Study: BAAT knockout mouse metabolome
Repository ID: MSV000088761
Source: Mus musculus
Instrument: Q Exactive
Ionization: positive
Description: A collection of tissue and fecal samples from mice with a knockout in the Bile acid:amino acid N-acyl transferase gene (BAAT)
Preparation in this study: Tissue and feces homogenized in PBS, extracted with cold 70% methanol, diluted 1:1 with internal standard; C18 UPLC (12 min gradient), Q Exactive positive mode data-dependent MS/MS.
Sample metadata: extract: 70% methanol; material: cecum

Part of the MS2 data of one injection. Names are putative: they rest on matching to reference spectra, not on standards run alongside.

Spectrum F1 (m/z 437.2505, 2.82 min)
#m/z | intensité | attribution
253.129 | 1000 | C11H17N4O3+
110.071 | 814 | C5H8N3+
156.077 | 799 | C6H10N3O2+
70.065 | 755 | C4H8N+
86.096 | 490 | C5H12N+
235.119 | 454 | C11H15N4O2+
437.250 | 341 | C20H33N6O5+ (precursor)
84.081 | 166 | C5H10N+
129.102 | 92 | C6H13N2O+
157.133 | 85 | C8H17N2O+
72.081 | 83 | C4H10N+
84.044 | 79 | C4H6NO+
102.055 | 58 | C4H8NO2+
166.061 | 44 | C7H8N3O2+
56.050 | 33 | 
95.060 | 31 | 
83.060 | 29 | 
74.060 | 29 | 
132.081 | 27 | 
300.011 | 26 | 
207.123 | 26 | 
315.331 | 25 | 
Annotation: Likely formula C20H32N6O5 ([M+H]+, ion C20H33N6O5+).
Possible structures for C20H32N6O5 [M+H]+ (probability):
  CCC(C)C(NC(=O)C(C)N)C(=O)N1CCCC1C(=O)NC(Cc1cnc[nH]1)C(=O)O (in silico): 0.08
  CC(C)CC(NC(=O)C(C)N)C(=O)N1CCCC1C(=O)NC(Cc1cnc[nH]1)C(=O)O (in silico): 0.07
  something else: 0.85

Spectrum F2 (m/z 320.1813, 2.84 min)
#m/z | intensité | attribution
116.071 | 1000 | C5H10NO2+
189.087 | 647 | C7H13N2O4+
86.096 | 602 | C5H12N+
161.092 | 392 | C6H13N2O3+
74.060 | 390 | C3H8NO+
143.082 | 302 | C6H11N2O2+
60.045 | 300 | C2H6NO+
98.060 | 274 | C5H8NO+
132.102 | 207 | C6H14NO2+
70.065 | 175 | C4H8N+
302.171 | 157 | C13H24N3O5+
110.071 | 125 | C5H8N3+
233.149 | 107 | C10H21N2O4+
56.050 | 99 | C3H6N+
72.081 | 99 | C4H10N+
84.044 | 85 | C4H6NO+
84.081 | 78 | C5H10N+
104.053 | 73 | 
171.076 | 59 | C7H11N2O3+
147.076 | 48 | C5H11N2O3+
69.070 | 46 | C5H9+
58.065 | 43 | C3H8N+
Annotation: Likely formula C13H25N3O6 ([M+H]+, ion C13H26N3O6+).
Possible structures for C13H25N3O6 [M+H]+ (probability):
  Ser-Thr-Ile, CCC(C)C(NC(=O)C(NC(=O)C(N)CO)C(C)O)C(=O)O: 0.11
  Ser-Thr-Leu, CC(C)CC(NC(=O)C(NC(=O)C(N)CO)C(C)O)C(=O)O: 0.09
  something else: 0.80

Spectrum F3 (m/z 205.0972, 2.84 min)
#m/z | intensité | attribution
188.071 | 1000 | C11H10NO2+
146.060 | 925 | C9H8NO+
118.065 | 353 | C8H8N+ (*c1c[nH]c2ccccc12)
144.081 | 189 | C10H10N+
159.092 | 109 | C10H11N2+ tryptophan immonium
132.081 | 99 | C9H10N+ (*Cc1c[nH]c2ccccc12)
170.060 | 69 | C11H8NO+
143.073 | 45 | 
142.065 | 38 | C10H8N+
130.065 | 34 | C9H8N+ indolylmethyl (quinolinium)
115.054 | 24 | C9H7+
74.024 | 21 | C2H4NO2+
Annotation: Level 2: Tryptophan | C11H12N2O2 | [M+H]+ | c1(CC(N)C(=O)O)c[nH]c2ccccc12

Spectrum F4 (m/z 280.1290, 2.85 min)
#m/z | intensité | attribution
120.081 | 1000 | C8H10N+ phenylalanine immonium
200.070 | 386 | C12H10NO2+
246.076 | 323 | 
175.087 | 306 | C10H11N2O+
177.102 | 260 | C10H13N2O+
87.055 | 242 | C3H7N2O+
149.023 | 193 | C8H5O3+
221.092 | 163 | C11H13N2O3+ (*C(N)C(=O)NC(Cc1ccccc1)C(=O)O)
263.102 | 151 | C13H15N2O4+
166.086 | 118 | C9H12NO2+ (*NC(Cc1ccccc1)C(=O)O)
103.054 | 118 | C8H7+
182.060 | 110 | C12H8NO+
172.076 | 90 | C11H10NO+
131.049 | 79 | C9H7O+
70.065 | 72 | C4H8N+
86.096 | 69 | C5H12N+
150.027 | 62 | 
70.029 | 60 | C3H4NO+
280.129 | 60 | C13H18N3O4+ (precursor)
234.125 | 59 | C12H16N3O2+
130.065 | 58 | C9H8N+
205.098 | 56 | 
Annotation: [M+H]+, C13H17N3O4, NC(=O)CC(N)C(=O)NC(Cc1ccccc1)C(=O)O, asparaginyl-phenylalanine [level 2] Isomers are not excluded.

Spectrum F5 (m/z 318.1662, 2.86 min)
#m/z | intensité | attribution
86.096 | 1000 | C5H12N+
201.123 | 251 | C9H17N2O3+
84.044 | 239 | C4H6NO+
187.071 | 198 | C7H11N2O4+
141.066 | 195 | C6H9N2O2+
102.055 | 181 | C4H8NO2+
159.077 | 156 | C6H11N2O3+
132.102 | 112 | C6H14NO2+
70.065 | 110 | C4H8N+
189.123 | 87 | C8H17N2O3+
96.044 | 75 | C5H6NO+
84.081 | 67 | C5H10N+
243.133 | 63 | C11H19N2O4+
124.039 | 54 | C6H6NO2+
229.118 | 53 | C10H17N2O4+
130.065 | 48 | C9H8N+
69.070 | 48 | C5H9+
116.070 | 46 | C5H10NO2+
72.081 | 41 | C4H10N+
158.093 | 40 | 
88.039 | 36 | 
114.054 | 36 | 
Annotation: Likely formula C13H23N3O6 ([M+H]+, ion C13H24N3O6+).

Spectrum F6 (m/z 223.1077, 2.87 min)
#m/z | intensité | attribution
120.081 | 1000 | C8H10N+ phenylalanine immonium
166.086 | 370 | C9H12NO2+ (*NC(Cc1ccccc1)C(=O)O)
177.102 | 155 | C10H13N2O+
223.107 | 37 | C11H15N2O3+ (precursor)
103.054 | 27 | C8H7+
Annotation: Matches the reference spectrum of Glycyl-L-phenylalanine. Formula C11H14N2O3, ion [M+H]+, structure c1ccccc1CC(NC(=O)CN)C(=O)O.

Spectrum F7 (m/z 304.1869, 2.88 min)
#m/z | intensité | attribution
86.096 | 1000 | C5H12N+
62.060 | 747 | C2H8NO+
128.071 | 458 | C6H10NO2+
84.044 | 427 | C4H6NO+
286.176 | 366 | C13H24N3O4+
72.081 | 354 | C4H10N+
74.060 | 305 | C3H8NO+
130.065 | 252 | C9H8N+
304.186 | 204 | C13H26N3O5+ (precursor)
215.140 | 160 | C10H19N2O3+
132.102 | 159 | C6H14NO2+
134.081 | 152 | C5H12NO3+
84.081 | 146 | C5H10N+
143.119 | 145 | C7H15N2O+
56.050 | 136 | C3H6N+
127.087 | 135 | C6H11N2O+
187.144 | 133 | C9H19N2O2+
70.065 | 127 | C4H8N+
191.102 | 120 | C7H15N2O4+
243.133 | 106 | C11H19N2O4+
197.128 | 86 | C10H17N2O2+
142.123 | 78 | C8H16NO+
Annotation: Best ion formula, uncertain: C13H26N3O5+.

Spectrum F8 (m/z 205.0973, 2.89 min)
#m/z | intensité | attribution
188.071 | 1000 | C11H10NO2+
146.060 | 830 | C9H8NO+
118.065 | 336 | C8H8N+ (*c1c[nH]c2ccccc12)
144.081 | 176 | C10H10N+
159.091 | 104 | C10H11N2+ tryptophan immonium
132.081 | 86 | C9H10N+ (*Cc1c[nH]c2ccccc12)
170.060 | 60 | C11H8NO+
143.073 | 57 | 
142.065 | 43 | C10H8N+
130.065 | 34 | C9H8N+ indolylmethyl (quinolinium)
205.097 | 32 | C11H13N2O2+ (precursor)
74.024 | 20 | C2H4NO2+
Annotation: [M+H]+, C11H12N2O2, C(c1c[nH]c2ccccc12)C(N)C(=O)O, Tryptophan [level 2]

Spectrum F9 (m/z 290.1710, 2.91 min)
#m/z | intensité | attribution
86.096 | 1000 | C5H12N+
159.076 | 995 | C6H11N2O3+
131.082 | 870 | C5H11N2O2+
74.060 | 686 | C3H8NO+
132.102 | 537 | C6H14NO2+
86.060 | 446 | C4H8NO+
113.071 | 341 | C5H9N2O+
60.045 | 246 | C2H6NO+
96.044 | 186 | C5H6NO+
72.081 | 171 | C4H10N+
272.160 | 152 | C12H22N3O4+
70.065 | 120 | C4H8N+
87.055 | 118 | C3H7N2O+
69.045 | 91 | C3H5N2+
58.065 | 87 | C3H8N+
110.071 | 61 | C5H8N3+
233.149 | 57 | C10H21N2O4+
141.066 | 51 | C6H9N2O2+
290.170 | 48 | C12H24N3O5+ (precursor)
185.165 | 47 | C10H21N2O+
118.086 | 45 | C5H12NO2+
159.113 | 44 | C7H15N2O2+
Annotation: Likely formula C12H23N3O5 ([M+H]+, ion C12H24N3O5+). Class: Carboxylic acids and derivatives.
Possible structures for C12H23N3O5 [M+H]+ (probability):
  Gly-Thr-Leu, CC(C)CC(NC(=O)C(NC(=O)CN)C(C)O)C(=O)O: 0.15
  Gly-Thr-Ile, CCC(C)C(NC(=O)C(NC(=O)CN)C(C)O)C(=O)O: 0.03
  something else: 0.82

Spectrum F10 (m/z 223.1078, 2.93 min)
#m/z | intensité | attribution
120.081 | 1000 | C8H10N+ phenylalanine immonium
166.086 | 361 | C9H12NO2+ (*NC(Cc1ccccc1)C(=O)O)
177.102 | 137 | C10H13N2O+
223.107 | 45 | C11H15N2O3+ (precursor)
103.054 | 26 | C8H7+
131.049 | 22 | C9H7O+
Annotation: [M+H]+ of Glycyl-L-phenylalanine (C11H14N2O3); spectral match. NCC(=O)NC(Cc1ccccc1)C(=O)O

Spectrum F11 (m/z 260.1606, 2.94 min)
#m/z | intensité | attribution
86.096 | 1000 | C5H12N+
132.102 | 653 | C6H14NO2+
101.071 | 629 | C4H9N2O+
129.066 | 394 | C5H9N2O2+
189.123 | 128 | C8H17N2O3+
143.118 | 95 | C7H15N2O+
72.081 | 77 | C4H10N+
84.081 | 67 | C5H10N+
84.044 | 57 | C4H6NO+
83.060 | 56 | C4H7N2+
70.065 | 53 | C4H8N+
242.149 | 51 | C11H20N3O3+
129.102 | 39 | 
203.139 | 39 | 
243.134 | 29 | 
260.160 | 26 | C11H22N3O4+ (precursor)
69.070 | 26 | 
120.081 | 24 | 
183.113 | 24 | 
Annotation: Likely formula C11H21N3O4 ([M+H]+, ion C11H22N3O4+).

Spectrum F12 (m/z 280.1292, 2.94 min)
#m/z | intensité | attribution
120.081 | 1000 | C8H10N+
177.102 | 448 | C10H13N2O+
205.097 | 118 | C11H13N2O2+
149.023 | 60 | C8H5O3+
72.081 | 53 | C4H10N+
166.086 | 46 | C9H12NO2+
86.096 | 41 | C5H12N+
84.081 | 38 | 
70.065 | 33 | 
223.107 | 32 | 
129.102 | 21 | 
Annotation: Likely formula C13H17N3O4 ([M+H]+, ion C13H18N3O4+).
Possible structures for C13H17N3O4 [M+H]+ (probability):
  Gly-Phe-Gly, NCC(=O)NC(Cc1ccccc1)C(=O)NCC(=O)O: 0.16
  Gly-Gly-Phe, NCC(=O)NCC(=O)NC(Cc1ccccc1)C(=O)O: 0.07
  Phe-Gly-Gly, NC(Cc1ccccc1)C(=O)NCC(=O)NCC(=O)O: 0.06
  something else: 0.71

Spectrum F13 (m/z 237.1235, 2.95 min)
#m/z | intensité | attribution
120.081 | 1000 | C8H10N+
166.086 | 753 | C9H12NO2+
86.096 | 118 | C5H12N+
237.123 | 111 | C12H17N2O3+ (precursor)
72.081 | 81 | C4H10N+
84.081 | 58 | C5H10N+
129.102 | 57 | C6H13N2O+
191.118 | 44 | C11H15N2O+
103.054 | 29 | 
70.065 | 24 | 
131.049 | 24 | 
149.060 | 23 | 
Annotation: Likely formula C12H16N2O3 ([M+H]+, ion C12H17N2O3+).
Possible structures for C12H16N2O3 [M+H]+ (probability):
  Ala-phe, CC(N)C(=O)NC(Cc1ccccc1)C(=O)O: 0.30
  something else: 0.70

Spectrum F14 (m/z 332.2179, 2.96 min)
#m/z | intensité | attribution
86.096 | 1000 | C5H12N+
72.081 | 299 | C4H10N+
185.165 | 219 | C10H21N2O+
243.134 | 168 | C11H19N2O4+
215.139 | 140 | C10H19N2O3+
213.160 | 136 | C11H21N2O2+
84.044 | 97 | C4H6NO+
201.087 | 92 | C8H13N2O4+
90.055 | 64 | C3H8NO2+
102.055 | 61 | C4H8NO2+
69.070 | 42 | C5H9+
203.127 | 30 | 
55.054 | 29 | 
259.190 | 27 | 
84.081 | 22 | 
70.065 | 21 | 
83.060 | 21 | 
110.072 | 21 | 
139.112 | 21 | 
155.081 | 20 | 
Annotation: Likely formula C15H29N3O5 ([M+H]+, ion C15H30N3O5+).
Possible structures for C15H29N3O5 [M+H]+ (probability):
  Leu-Val-Thr, CC(C)CC(N)C(=O)NC(C(=O)NC(C(=O)O)C(C)O)C(C)C: 0.09
  Val-Leu-Thr, CC(C)CC(NC(=O)C(N)C(C)C)C(=O)NC(C(=O)O)C(C)O: 0.05
  Ile-Val-Thr, CCC(C)C(N)C(=O)NC(C(=O)NC(C(=O)O)C(C)O)C(C)C: 0.04
  something else: 0.82

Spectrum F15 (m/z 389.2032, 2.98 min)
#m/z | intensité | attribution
86.096 | 1000 | C5H12N+
84.044 | 690 | C4H6NO+
70.065 | 639 | C4H8N+
132.102 | 349 | C6H14NO2+
72.081 | 311 | C4H10N+
84.081 | 281 | C5H10N+
83.060 | 240 | C4H7N2+
371.191 | 228 | C16H27N4O6+
110.071 | 204 | C5H8N3+
102.055 | 186 | C4H8NO2+
212.103 | 175 | C9H14N3O3+
354.170 | 140 | 
129.102 | 120 | C6H13N2O+
129.066 | 118 | C5H9N2O2+
240.097 | 112 | C10H14N3O4+
56.050 | 88 | C3H6N+
101.071 | 85 | C4H9N2O+
258.108 | 77 | C10H16N3O5+
197.129 | 67 | C10H17N2O2+
241.082 | 65 | C10H13N2O5+
167.082 | 65 | C8H11N2O2+
243.134 | 65 | C11H19N2O4+
Annotation: Likely formula C16H28N4O7 ([M+H]+, ion C16H29N4O7+).
Possible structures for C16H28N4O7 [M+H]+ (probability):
  Gln-Glu-Leu, CC(C)CC(NC(=O)C(CCC(=O)O)NC(=O)C(N)CCC(N)=O)C(=O)O: 0.34
  Gln-Glu-Ile, CCC(C)C(NC(=O)C(CCC(=O)O)NC(=O)C(N)CCC(N)=O)C(=O)O: 0.09
  Glu-Gln-Leu, CC(C)CC(NC(=O)C(CCC(N)=O)NC(=O)C(N)CCC(=O)O)C(=O)O: 0.08
  something else: 0.49

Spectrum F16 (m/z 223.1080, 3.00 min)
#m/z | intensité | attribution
120.081 | 1000 | C8H10N+ phenylalanine immonium
166.086 | 399 | C9H12NO2+ (*NC(Cc1ccccc1)C(=O)O)
177.102 | 173 | C10H13N2O+
86.096 | 56 | 
72.081 | 48 | 
223.108 | 40 | C11H15N2O3+ (precursor)
84.081 | 34 | 
149.023 | 28 | 
103.054 | 28 | C8H7+
Annotation: [M+H]+, C11H14N2O3, NCC(=O)NC(Cc1ccccc1)C(=O)O, Glycyl-L-phenylalanine [level 2]

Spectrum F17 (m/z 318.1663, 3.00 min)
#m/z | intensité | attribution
86.096 | 1000 | C5H12N+
187.071 | 601 | C7H11N2O4+
159.076 | 569 | C6H11N2O3+
141.066 | 518 | C6H9N2O2+
102.055 | 477 | C4H8NO2+
84.044 | 425 | C4H6NO+
132.102 | 371 | C6H14NO2+
70.065 | 171 | C4H8N+
124.039 | 163 | C6H6NO2+
96.044 | 142 | C5H6NO+
189.123 | 70 | C8H17N2O3+
243.133 | 68 | C11H19N2O4+
72.081 | 66 | C4H10N+
84.080 | 62 | C5H10N+
247.128 | 62 | C10H19N2O5+
88.039 | 60 | C3H6NO2+
120.081 | 51 | C8H10N+
143.118 | 46 | C7H15N2O+
56.050 | 43 | C3H6N+
142.050 | 42 | C6H8NO3+
318.165 | 41 | C13H24N3O6+ (precursor)
85.028 | 40 | C4H5O2+
Annotation: Likely formula C13H23N3O6 ([M+H]+, ion C13H24N3O6+).
Possible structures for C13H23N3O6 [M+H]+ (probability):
  Glu-Gly-Ile, CCC(C)C(NC(=O)CNC(=O)C(N)CCC(=O)O)C(=O)O: 0.09
  Glu-Gly-Leu, CC(C)CC(NC(=O)CNC(=O)C(N)CCC(=O)O)C(=O)O: 0.04
  Gly-Glu-Ile, CCC(C)C(NC(=O)C(CCC(=O)O)NC(=O)CN)C(=O)O: 0.04
  Gly-Glu-Leu, CC(C)CC(NC(=O)C(CCC(=O)O)NC(=O)CN)C(=O)O: 0.03
  something else: 0.80

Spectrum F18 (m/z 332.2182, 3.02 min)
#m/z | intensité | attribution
86.096 | 1000 | C5H12N+
72.081 | 338 | C4H10N+
185.165 | 210 | C10H21N2O+
213.160 | 144 | C11H21N2O2+
199.181 | 115 | C11H23N2O+
69.070 | 73 | C5H9+
70.065 | 61 | C4H8N+
259.190 | 59 | C14H27O4+
203.127 | 52 | C10H19O4+
227.175 | 50 | C12H23N2O2+
139.112 | 50 | C9H15O+
84.044 | 42 | C4H6NO+
84.081 | 41 | C5H10N+
186.124 | 37 | 
121.101 | 34 | 
132.102 | 29 | 
89.071 | 28 | 
200.103 | 27 | 
55.054 | 27 | 
219.134 | 23 | 
83.060 | 21 | 
155.082 | 21 | 
Annotation: Likely formula C15H29N3O5 ([M+H]+, ion C15H30N3O5+).
Possible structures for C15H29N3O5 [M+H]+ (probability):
  Leu-Val-Thr, CC(C)CC(N)C(=O)NC(C(=O)NC(C(=O)O)C(C)O)C(C)C: 0.12
  Ile-Val-Thr, CCC(C)C(N)C(=O)NC(C(=O)NC(C(=O)O)C(C)O)C(C)C: 0.08
  something else: 0.80

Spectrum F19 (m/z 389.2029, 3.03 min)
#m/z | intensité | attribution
84.044 | 1000 | C4H6NO+
86.096 | 971 | C5H12N+
70.065 | 882 | C4H8N+
84.081 | 498 | C5H10N+
132.102 | 485 | C6H14NO2+
110.071 | 405 | C5H8N3+
83.060 | 365 | C4H7N2+
371.192 | 353 | C16H27N4O6+
354.170 | 269 | 
72.081 | 239 | C4H10N+
212.103 | 234 | C9H14N3O3+
240.097 | 204 | C10H14N3O4+
129.066 | 203 | C5H9N2O2+
102.055 | 191 | C4H8NO2+
258.108 | 126 | C10H16N3O5+
56.050 | 115 | C3H6N+
167.082 | 107 | C8H11N2O2+
215.139 | 103 | C10H19N2O3+
195.076 | 101 | C9H11N2O3+
85.084 | 95 | 
101.071 | 87 | C4H9N2O+
241.082 | 79 | C10H13N2O5+
Annotation: Likely formula C16H28N4O7 ([M+H]+, ion C16H29N4O7+).
Possible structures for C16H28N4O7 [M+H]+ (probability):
  Gln-Glu-Leu, CC(C)CC(NC(=O)C(CCC(=O)O)NC(=O)C(N)CCC(N)=O)C(=O)O: 0.34
  Gln-Glu-Ile, CCC(C)C(NC(=O)C(CCC(=O)O)NC(=O)C(N)CCC(N)=O)C(=O)O: 0.09
  Glu-Gln-Leu, CC(C)CC(NC(=O)C(CCC(N)=O)NC(=O)C(N)CCC(=O)O)C(=O)O: 0.08
  something else: 0.49

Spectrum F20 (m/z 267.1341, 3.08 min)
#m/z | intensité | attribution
74.060 | 1000 | C3H8NO+
120.081 | 481 | C8H10N+ phenylalanine immonium
166.086 | 387 | C9H12NO2+ (*NC(Cc1ccccc1)C(=O)O)
267.134 | 200 | C13H19N2O4+ (precursor)
56.050 | 171 | C3H6N+
221.128 | 71 | C12H17N2O2+
249.123 | 58 | C13H17N2O3+
58.065 | 39 | C3H8N+
84.044 | 32 | C4H6NO+
72.081 | 31 | C4H10N+
137.060 | 29 | C8H9O2+
57.034 | 25 | C3H5O+
Annotation: H-Thr-Phe-OH, C13H18N2O4, [M+H]+, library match (level 2). SMILES CC(O)C(N)C(=O)NC(Cc1ccccc1)C(=O)O

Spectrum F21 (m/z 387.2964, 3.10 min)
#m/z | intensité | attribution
84.081 | 1000 | C5H10N+
387.296 | 736 | C19H39N4O4+ (precursor)
183.149 | 111 | C10H19N2O+
72.081 | 61 | C4H10N+
129.139 | 61 | C7H17N2+
274.212 | 55 | C13H28N3O3+
228.207 | 44 | C12H26N3O+
138.128 | 40 | C9H16N+
256.201 | 37 | 
70.065 | 27 | 
85.065 | 25 | 
56.050 | 25 | 
86.096 | 22 | 
Annotation: Likely formula C19H38N4O4 ([M+H]+, ion C19H39N4O4+).

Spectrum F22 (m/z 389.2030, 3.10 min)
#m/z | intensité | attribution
84.081 | 1000 | C5H10N+
84.044 | 464 | C4H6NO+
86.096 | 417 | C5H12N+
85.084 | 348 | 
132.102 | 205 | C6H14NO2+
83.060 | 190 | C4H7N2+
371.192 | 148 | C16H27N4O6+
72.081 | 135 | C4H10N+
212.103 | 113 | C9H14N3O3+
129.066 | 100 | C5H9N2O2+
102.055 | 90 | C4H8NO2+
240.098 | 85 | C10H14N3O4+
70.065 | 83 | C4H8N+
56.050 | 75 | C3H6N+
183.149 | 64 | C10H19N2O+
184.153 | 60 | 
167.081 | 54 | C8H11N2O2+
258.108 | 54 | C10H16N3O5+
129.139 | 52 | C7H17N2+
241.082 | 50 | C10H13N2O5+
101.071 | 46 | C4H9N2O+
197.128 | 40 | C10H17N2O2+
Annotation: Likely formula C16H28N4O7 ([M+H]+, ion C16H29N4O7+).

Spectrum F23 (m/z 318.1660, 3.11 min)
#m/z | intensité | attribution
86.096 | 1000 | C5H12N+
173.128 | 600 | C8H17N2O2+
132.102 | 493 | C6H14NO2+
72.081 | 410 | C4H10N+
201.123 | 399 | C9H17N2O3+
187.071 | 367 | C7H11N2O4+
159.076 | 284 | C6H11N2O3+
141.066 | 274 | C6H9N2O2+
84.044 | 231 | C4H6NO+
70.065 | 230 | C4H8N+
189.123 | 212 | C8H17N2O3+
143.118 | 211 | C7H15N2O+
74.060 | 158 | C3H8NO+
84.081 | 146 | C5H10N+
101.071 | 126 | C4H9N2O+
247.128 | 118 | C10H19N2O5+
88.039 | 113 | C3H6NO2+
128.107 | 100 | C7H14NO+
56.050 | 97 | C3H6N+
129.102 | 94 | C6H13N2O+
120.081 | 89 | C8H10N+
96.044 | 67 | C5H6NO+
Annotation: Likely formula C13H23N3O6 ([M+H]+, ion C13H24N3O6+).

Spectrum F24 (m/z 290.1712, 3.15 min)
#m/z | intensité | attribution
74.060 | 1000 | C3H8NO+
86.096 | 947 | C5H12N+
159.076 | 523 | C6H11N2O3+
132.102 | 459 | C6H14NO2+
143.118 | 340 | C7H15N2O+
189.123 | 330 | C8H17N2O3+
131.082 | 253 | C5H11N2O2+
84.044 | 173 | C4H6NO+
56.050 | 170 | C3H6N+
290.171 | 127 | C12H24N3O5+ (precursor)
72.081 | 104 | C4H10N+
70.065 | 102 | C4H8N+
113.071 | 64 | C5H9N2O+
84.081 | 52 | C5H10N+
120.081 | 50 | C8H10N+
86.060 | 43 | C4H8NO+
245.149 | 39 | 
69.070 | 38 | 
57.034 | 37 | 
75.055 | 32 | 
272.159 | 30 | 
110.071 | 30 | 
Annotation: Likely formula C12H23N3O5 ([M+H]+, ion C12H24N3O5+).
Possible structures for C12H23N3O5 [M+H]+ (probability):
  Thr-Gly-Leu, CC(C)CC(NC(=O)CNC(=O)C(N)C(C)O)C(=O)O: 0.29
  Thr-Gly-Ile, CCC(C)C(NC(=O)CNC(=O)C(N)C(C)O)C(=O)O: 0.13
  something else: 0.58

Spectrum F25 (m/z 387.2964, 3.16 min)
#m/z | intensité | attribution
84.081 | 1000 | C5H10N+
387.297 | 446 | C19H39N4O4+ (precursor)
70.065 | 169 | C4H8N+
72.081 | 115 | C4H10N+
86.096 | 108 | C5H12N+
183.149 | 86 | C10H19N2O+
129.139 | 55 | C7H17N2+
274.212 | 51 | C13H28N3O3+
228.207 | 48 | C12H26N3O+
129.102 | 41 | C6H13N2O+
138.128 | 37 | 
56.050 | 31 | 
84.045 | 27 | 
116.070 | 24 | 
110.071 | 23 | 
85.065 | 21 | 
Annotation: Likely formula C19H38N4O4 ([M+H]+, ion C19H39N4O4+). Class: Carboxylic acids and derivatives.
